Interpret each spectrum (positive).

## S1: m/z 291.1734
++++ (above 50% of base peak): 132.0840 [C6H14NS+]
+++ (20-50%): 84.0808 [C5H10N+]
++ (5-20%): 291.1719 [C13H27N2O3S+ (precursor)]
Assignment: Likely formula C13H26N2O3S ([M+H]+, ion C13H27N2O3S+). Likely class: Carboxylic acids and derivatives. tR 133 s.

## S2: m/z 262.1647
++++ (above 50% of base peak): 120.0806 [C8H10N+]	184.1331 [C10H18NO2+ (loss of C2H6O3)]
+++ (20-50%): 116.0706 [C5H10NO2+]	262.1651 [C12H24NO5+ (precursor)]
++ (5-20%): 70.0655 [C4H8N+]	88.0397 [C3H6NO2+]	166.1230 [C10H16NO+ (loss of C2H8O4)]	182.1535 [C11H20NO+ (loss of CH4O4)]	185.1365	202.1440 [C10H20NO3+ (loss of C2H4O2)]	226.1446 [C12H20NO3+ (loss of 2 H2O)]
Assignment: Likely formula C12H23NO5 ([M+H]+, ion C12H24NO5+). tR 131 s.

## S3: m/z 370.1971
++++ (above 50% of base peak): 324.1916 [C16H26N3O4+ (loss of CH2O2)]	370.1978 [C17H28N3O6+ (precursor)]
+++ (20-50%): 110.0714 [C5H8N3+]
++ (5-20%): 70.0653 [C4H8N+]	72.0809 [C4H10N+]	289.1908
Assignment: Likely formula C17H27N3O6 ([M+H]+, ion C17H28N3O6+). Likely class: Carboxylic acids and derivatives. tR 128 s.
Possible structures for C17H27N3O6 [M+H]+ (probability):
- 9% O=C(O)CCCCCCCCC(O)C(=O)NC(Cc1cnc[nH]1)C(=O)O (in silico)
- 5% O=C(O)CCCCCCCC(O)CC(=O)NC(Cc1cnc[nH]1)C(=O)O (in silico)
- 86% something else

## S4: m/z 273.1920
++++ (above 50% of base peak): 160.1080 [C6H14N3O2+]	214.1437 [C11H20NO3+ (loss of CH5N3)]	273.1922 [C12H25N4O3+ (precursor)]
+++ (20-50%): 100.0757 [C5H10NO+]	168.1385 [C10H18NO+]
++ (5-20%): 86.0965 [C5H12N+]	213.1597 [C11H21N2O2+ (loss of CH4N2O)]	232.9279
+ (below 5%): 70.0653 [C4H8N+]	142.0980 [C6H12N3O+]	167.1537 [C10H19N2+]	211.1452
Assignment: Likely formula C12H24N4O3 ([M+H]+, ion C12H25N4O3+). Likely class: Carboxylic acids and derivatives. tR 127 s.
Possible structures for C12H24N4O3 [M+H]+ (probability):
- 18% CCC(C)C(NC(=O)CCCCNC(=N)N)C(=O)O (in silico)
- 4% CC(C)CC(NC(=O)CCCCNC(=N)N)C(=O)O (in silico)
- 78% something else

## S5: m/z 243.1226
++++ (above 50% of base peak): 243.1229 [C12H19O5+ (precursor)]
+++ (20-50%): 133.1011 [C10H13+]	161.0958 [C11H13O+ (loss of CH6O4)]	179.1070 [C11H15O2+ (loss of CH2O2 + H2O)]
++ (5-20%): 67.0545 [C5H7+]	70.0654	81.0698 [C6H9+]	91.0539 [C7H7+]	95.0491 [C6H7O+]	105.0699 [C8H9+]	107.0490 [C7H7O+]	119.0853 [C9H11+]	151.1119 [C10H15O+ (loss of C2H4O4)]	189.0911 [C12H13O2+ (loss of 3 H2O)]
Assignment: Formula only (level 4): C12H18O5, [M+H]+. tR 146 s.

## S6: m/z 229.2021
++++ (above 50% of base peak): 155.1177 [C8H15N2O+ (loss of C3H10N2)]	229.2021 [C11H25N4O+ (precursor)]
++ (5-20%): 70.0654 [C4H8N+]	113.0708 [C5H9N2O+]	212.1755 [C11H22N3O+ (loss of NH3)]
+ (below 5%): 112.1117 [C7H14N+]
Assignment: Likely formula C11H24N4O ([M+H]+, ion C11H25N4O+). tR 149 s.
Possible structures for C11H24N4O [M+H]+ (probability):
- 15% NCCCNCCCCN1CCCNC1=O (in silico)
- 3% N-(3-aminopropyl)-N'-(3-isocyanatopropyl)butane-1,4-diamine, NCCCNCCCCNCCCN=C=O
- 82% something else

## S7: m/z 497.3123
++++ (above 50% of base peak): 112.1120 [C7H14N+]	497.3109 [C28H41N4O4+ (precursor)]
+++ (20-50%): 98.0965 [C6H12N+]	107.0490 [C7H7O+]	129.1386 [C7H17N2+]	147.0440 [C9H7O2+]	204.1013 [C12H14NO2+]	377.2538 [C20H33N4O3+]
++ (5-20%): 84.0809 [C5H10N+]	100.0756 [C5H10NO+]	155.1178 [C8H15N2O+]	303.1699 [C17H23N2O3+]	360.2284 [C20H30N3O3+]	362.2438 [C20H32N3O3+]
Assignment: Likely formula C28H40N4O4 ([M+H]+, ion C28H41N4O4+). tR 131 s.
Possible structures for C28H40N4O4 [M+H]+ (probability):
- 20% O=C1CC(c2ccc(O)cc2)NCCCNCCCCN(C(=O)CCc2ccc(O)cc2)CCCN1 (in silico)
- 80% something else

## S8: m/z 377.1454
++++ (above 50% of base peak): 243.0873 [C12H11N4O2+ (piece *n1c2nc(=O)[nH]c(=O)c-2nc2cc(C)c(C)cc21)]	377.1450 [C17H21N4O6+ (precursor)]
++ (5-20%): 57.0338 [C3H5O+]	69.0336 [C4H5O+]	81.0335 [C5H5O+]	99.0441 [C5H7O2+]	172.0868 [C10H10N3+]	200.0815 [C11H10N3O+]	216.0766 [C11H10N3O2+]	244.0907
Assignment: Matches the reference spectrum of Riboflavin. Formula C17H20N4O6, ion [M+H]+, structure Cc1cc2nc3c(=O)[nH]c(=O)nc-3n(CC(O)C(O)C(O)CO)c2cc1C. Belongs to Pteridines and derivatives. tR 150 s.

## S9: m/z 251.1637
++++ (above 50% of base peak): 251.1630 [C15H23O3+ (precursor)]
+++ (20-50%): 81.0700 [C6H9+]	93.0697 [C7H9+]	95.0854 [C7H11+]	105.0697 [C8H9+]	107.0855 [C8H11+]	109.0649 [C7H9O+]	135.0802 [C9H11O+]	146.0597	173.1319 [C13H17+ (loss of C2H6O3)]	191.1429 [C13H19O+ (loss of C2H4O2)]	207.1370 [C13H19O2+ (loss of C2H4O)]	233.1527 [C15H21O2+ (loss of H2O)]	248.0224
Assignment: The ion is C15H23O3+. tR 142 s.

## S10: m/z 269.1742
++++ (above 50% of base peak): 233.1533 [C15H21O2+ (loss of 2 H2O)]	269.1740 [C15H25O4+ (precursor)]
+++ (20-50%): 81.0699 [C6H9+]	95.0854 [C7H11+]	107.0854 [C8H11+]	133.1010 [C10H13+]	135.0802 [C9H11O+]	151.1116 [C10H15O+]	173.1323 [C13H17+ (loss of C2H8O4)]	179.1063 [C11H15O2+ (loss of C4H10O2)]	191.1428 [C13H19O+ (loss of C2H6O3)]	193.1221 [C12H17O2+ (loss of C3H8O2)]	215.1430 [C15H19O+ (loss of 3 H2O)]	251.1637 [C15H23O3+ (loss of H2O)]
Assignment: Likely formula C15H24O4 ([M+H]+, ion C15H25O4+). tR 142 s.
Possible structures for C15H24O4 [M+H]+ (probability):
- 8% Deoxydihydro-artemisinin, CC1CCC2C(C)C(O)OC3OC4(C)CCC1C32O4
- 3% CC1CCC2C(C)COC3OC4(C)CCC1C32OO4
- 89% something else

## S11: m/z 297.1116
++++ (above 50% of base peak): 123.0439 [C7H7O2+]	297.1105 [C18H17O4+ (precursor)]
+++ (20-50%): 104.0531	149.0604 [C9H9O2+]
++ (5-20%): 56.0502	84.0809	137.0602 [C8H9O2+]	187.0761 [C12H11O2+]	232.9285	251.1072 [C17H15O2+ (loss of CH2O2)]	279.1019 [C18H15O3+ (loss of H2O)]
+ (below 5%): 83.0490 [C5H7O+]	158.9501	165.1333
Assignment: The ion is C18H17O4+. tR 145 s.
Possible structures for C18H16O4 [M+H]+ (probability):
- 19% 5,6,6a,7-tetrahydrobenzo[a]anthracene-3,4,9,10-tetrol, Oc1cc2c(cc1O)CC1CCc3c(ccc(O)c3O)C1=C2
- 3% 5,6,11,12-tetrahydrotetracene-1,4,7,10-tetrol, Oc1ccc(O)c2c1CC1=C(C2)Cc2c(O)ccc(O)c2C1
- 78% something else

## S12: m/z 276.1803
++++ (above 50% of base peak): 216.1596 [C11H22NO3+ (loss of C2H4O2)]
+++ (20-50%): 276.1799 [C13H26NO5+ (precursor)]
++ (5-20%): 198.1493 [C11H20NO2+ (loss of C2H6O3)]	216.1012
Assignment: Likely formula C13H25NO5 ([M+H]+, ion C13H26NO5+). tR 135 s.

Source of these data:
Sample origin: Mus musculus
Instrument: Q Exactive
Preparation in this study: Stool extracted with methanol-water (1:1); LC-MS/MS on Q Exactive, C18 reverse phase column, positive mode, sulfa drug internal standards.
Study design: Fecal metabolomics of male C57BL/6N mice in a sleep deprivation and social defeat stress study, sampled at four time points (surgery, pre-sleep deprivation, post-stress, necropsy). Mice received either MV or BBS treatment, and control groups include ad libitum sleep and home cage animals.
Strain: C57BL/6N
Method: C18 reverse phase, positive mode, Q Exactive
Latitude and longitude as deposited: 42.06 N, 87.67 W
Treatment: MV
Extract: methanol-water (1:1)
Material: stool
Sleep: ad libitum
Time: pre sleep deprivation
Dataset: ONR Primary - Stool
Accession: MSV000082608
